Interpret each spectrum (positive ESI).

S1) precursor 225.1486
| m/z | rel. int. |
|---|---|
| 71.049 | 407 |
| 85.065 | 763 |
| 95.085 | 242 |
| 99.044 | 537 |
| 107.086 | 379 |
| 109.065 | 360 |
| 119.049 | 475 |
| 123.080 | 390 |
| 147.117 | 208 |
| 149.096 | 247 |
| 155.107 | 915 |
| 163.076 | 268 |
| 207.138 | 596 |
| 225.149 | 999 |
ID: Composition C13H21O3+; not identified further. Retention 168 s.
Peak assignments: 71.049 C4H7O+; 85.065 C5H9O+; 95.085 C7H11+; 99.044 C5H7O2+; 107.086 C8H11+; 109.065 C7H9O+; 119.049 C8H7O+; 123.080 C8H11O+; 147.117 C11H15+; 149.096 C10H13O+; 155.107 C9H15O2+; 163.076 C10H11O2+; 207.138 C13H19O2+; 225.149 precursor

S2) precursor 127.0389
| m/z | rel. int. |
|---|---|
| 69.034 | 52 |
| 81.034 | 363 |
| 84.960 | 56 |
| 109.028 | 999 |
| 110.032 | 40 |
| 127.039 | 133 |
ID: Composition C6H7O3+; not identified further. Retention 171 s.
Peak assignments: 69.034 C4H5O+; 81.034 C5H5O+; 109.028 C6H5O2+; 127.039 precursor

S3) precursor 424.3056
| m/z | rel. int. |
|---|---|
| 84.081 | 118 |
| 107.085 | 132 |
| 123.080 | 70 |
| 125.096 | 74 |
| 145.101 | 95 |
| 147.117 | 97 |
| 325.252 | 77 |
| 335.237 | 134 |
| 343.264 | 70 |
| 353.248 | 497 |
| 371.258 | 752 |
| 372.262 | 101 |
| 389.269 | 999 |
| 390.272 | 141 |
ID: Likely formula C24H38O5 ([M+NH4]+, ion C24H42NO5+). Retention 174 s.
Peak assignments: 107.085 C8H11+; 123.080 C8H11O+; 125.096 C8H13O+; 145.101 C11H13+; 147.117 C11H15+; 325.252 C23H33O+; 335.237 C24H31O+; 343.264 C23H35O2+; 353.248 C24H33O2+; 371.258 C24H35O3+; 389.269 C24H37O4+
Chance of each structure for C24H38O5 [M+NH4]+: 3alpha,12beta-Dihydroxy-11-oxo-5beta-cholan-24-oic Acid, CC(CCC(=O)O)C1CCC2C3CCC4CC(O)CCC4(C)C3C(=O)C(O)C12C: 0.08; 3alpha,9alpha-Dihydroxy-11-oxo-5beta-cholan-24-oic Acid, CC(CCC(=O)O)C1CCC2C3CCC4CC(O)CCC4(C)C3(O)C(=O)CC12C: 0.06; CC(CCC(=O)O)C1CCC2C(CC=O)C(C3(C)CCC(O)CC3=O)CCC12C: 0.05; CC(CCC(=O)O)C1CCC2C3OC(=O)CC4CC(O)CCC4(C)C3CCC12C: 0.03; other: 0.78

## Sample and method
Source given for the study: environmental samples
Mass spectrometer: Q Exactive
Preparation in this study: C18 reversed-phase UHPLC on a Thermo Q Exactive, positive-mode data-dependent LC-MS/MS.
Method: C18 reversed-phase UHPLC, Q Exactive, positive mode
Data set: EMP 500 Metabolomics
Keywords: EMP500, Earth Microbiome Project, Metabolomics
